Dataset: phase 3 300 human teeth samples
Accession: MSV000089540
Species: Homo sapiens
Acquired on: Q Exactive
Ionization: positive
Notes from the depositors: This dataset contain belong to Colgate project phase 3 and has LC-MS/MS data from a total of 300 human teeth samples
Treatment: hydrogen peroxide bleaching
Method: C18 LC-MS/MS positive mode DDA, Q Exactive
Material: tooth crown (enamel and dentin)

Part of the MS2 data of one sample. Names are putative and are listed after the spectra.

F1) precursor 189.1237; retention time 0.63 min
* 86.097 1.00 <C5H12N+ (C3H5NO3 lost)>
* 132.102 0.83 <C6H14NO2+ (C2H3NO lost)>
* 143.118 0.52 <C7H15N2O+ (CH2O2 lost)>
F2) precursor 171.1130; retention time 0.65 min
* 70.066 0.55 <C4H8N+ (C4H7NO2 lost)>
* 72.081 0.92 <C4H10N+ (C4H5NO2 lost)>
* 73.085 0.41
* 76.040 0.65 <C2H6NO2+ (C6H9N lost)>
* 84.081 0.29 <C5H10N+ (C3H5NO2 lost)>
* 86.060 1.00 <C4H8NO+ (C4H7NO lost)>
* 86.097 0.51 <C5H12N+ (C3H3NO2 lost)>
* 96.045 0.64 <C5H6NO+ (C3H9NO lost)>
* 98.060 0.35 <C5H8NO+ (C3H7NO lost)>
* 98.096 0.43 <C6H12N+ (C2H3NO2 lost)>
* 100.076 0.25 <C5H10NO+ (C3H5NO lost)>
* 100.112 0.32 <C6H14N+ (C2HNO2 lost)>
* 112.076 0.34 <C6H10NO+ (C2H5NO lost)>
* 113.024 0.34
* 114.092 0.52 <C6H12NO+ (C2H3NO lost)>
* 126.091 0.33 <C7H12NO+ (CH3NO lost)>
* 127.087 0.36 <C6H11N2O+ (C2H4O lost)>
* 127.123 0.34 <C7H15N2+ (CO2 lost)>
* 128.071 0.54 <C6H10NO2+ (C2H5N lost)>
* 128.107 0.61 <C7H14NO+ (HNCO lost)>
* 129.103 0.33 <C6H13N2O+ (C2H2O lost)>
* 130.106 0.67
* 140.071 0.26 <C7H10NO2+ (CH5N lost)>
* 141.066 0.25 <C6H9N2O2+ (C2H6 lost)>
* 141.102 0.28 <C7H13N2O+ (CH2O lost)>
* 154.086 0.87 <C8H12NO2+ (NH3 lost)>
* 156.102 0.48
* 156.139 0.69
F3) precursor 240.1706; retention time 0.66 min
* 70.065 0.66 <C4H8N+ (C8H14N2O2 lost)>
* 72.081 0.06 <C4H10N+ (C8H12N2O2 lost)>
* 84.081 0.14 <C5H10N+ (C7H12N2O2 lost)>
* 86.060 0.06 <C4H8NO+ (C8H14N2O lost)>
* 86.096 0.08 <C5H12N+ (C7H10N2O2 lost)>
* 96.081 0.05 <C6H10N+ (C6H12N2O2 lost)>
* 98.060 0.37 <C5H8NO+ (C7H14N2O lost)>
* 100.076 0.08 <C5H10NO+ (C7H12N2O lost)>
* 101.060 0.07 <C5H9O2+ (C7H13N3 lost)>
* 105.034 0.08 <C7H5O+ (C5H17N3O lost)>
* 110.060 0.05 <C6H8NO+ (C6H14N2O lost)>
* 115.087 0.27 <C5H11N2O+ (C7H11NO lost)>
* 120.081 0.10 <C8H10N+ (C4H12N2O2 lost)>
* 124.076 0.08 <C7H10NO+ (C5H12N2O lost)>
* 126.055 0.17 <C6H8NO2+ (C6H14N2 lost)>
* 127.087 0.27 <C6H11N2O+ (C6H11NO lost)>
* 129.103 0.07 <C6H13N2O+ (C6H9NO lost)>
* 139.087 0.06 <C7H11N2O+ (C5H11NO lost)>
* 143.118 0.07 <C7H15N2O+ (C5H7NO lost)>
* 163.076 0.08
* 181.097 0.08 <C9H13N2O2+ (C3H9N lost)>
* 183.114 0.05
* 195.113 0.09 <C10H15N2O2+ (C2H7N lost)>
* 222.125 0.23
* 222.161 0.05 <C12H20N3O+ (H2O lost)>
* 223.108 0.06
* 223.145 0.05 <C12H19N2O2+ (NH3 lost)>
* 240.171 1.00 <precursor>
F4) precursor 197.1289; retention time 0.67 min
* 70.066 0.40 <C4H8N+ (C6H9NO2 lost)>
* 72.081 0.07 <C4H10N+ (C6H7NO2 lost)>
* 82.065 0.04 <C5H8N+ (C5H9NO2 lost)>
* 84.081 0.22 <C5H10N+ (C5H7NO2 lost)>
* 86.060 0.05 <C4H8NO+ (C6H9NO lost)>
* 98.060 0.21 <C5H8NO+ (C5H9NO lost)>
* 100.076 0.05 <C5H10NO+ (C5H7NO lost)>
* 110.060 0.06 <C6H8NO+ (C4H9NO lost)>
* 134.060 0.07 <C8H8NO+ (C2H9NO lost)>
* 136.076 0.07 <C8H10NO+ (C2H7NO lost)>
* 137.072 0.07 <C7H9N2O+ (C3H8O lost)>
* 137.108 0.08 <C8H13N2+ (C2H4O2 lost)>
* 138.055 0.04 <C7H8NO2+ (C3H9N lost)>
* 151.087 0.21 <C8H11N2O+ (C2H6O lost)>
* 151.123 0.06 <C9H15N2+ (CH2O2 lost)>
* 152.071 0.33 <C8H10NO2+ (C2H7N lost)>
* 152.107 0.05 <C9H14NO+ (CH3NO lost)>
* 153.103 0.06 <C8H13N2O+ (C2H4O lost)>
* 162.055 0.11
* 164.070 0.05
* 165.102 0.09 <C9H13N2O+ (CH4O lost)>
* 167.118 0.09 <C9H15N2O+ (CH2O lost)>
* 169.097 0.21 <C8H13N2O2+ (C2H4 lost)>
* 179.082 0.22
* 179.118 0.47 <C10H15N2O+ (H2O lost)>
* 180.066 0.07
* 180.102 0.12 <C10H14NO2+ (NH3 lost)>
* 197.129 1.00 <precursor>
F5) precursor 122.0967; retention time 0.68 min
* 105.070 1.00 <C8H9+ (NH3 lost)>
* 122.097 0.21 <precursor>

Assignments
F1 (189.1237): C8H17N2O3+; most likely C8H16N2O3 as [M+H]+. No structure assigned. Likely class: Carboxylic acids and derivatives.
Ranked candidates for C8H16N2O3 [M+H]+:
Gly-Ile, CCC(C)C(NC(=O)CN)C(=O)O 16%
Gly-Leu, CC(C)CC(NC(=O)CN)C(=O)O 12%
none of these 72%
F2 (171.1130): Ion formula C8H15N2O2+; adduct and structure open. (p = 0.96)
F3 (240.1706): Tentative composition C12H22N3O2+.
F4 (197.1289): Ion formula C10H17N2O2+; adduct and structure open. (p = 0.97)
F5 (122.0967): Ion formula C8H12N+; adduct and structure open. (p = 1.00)
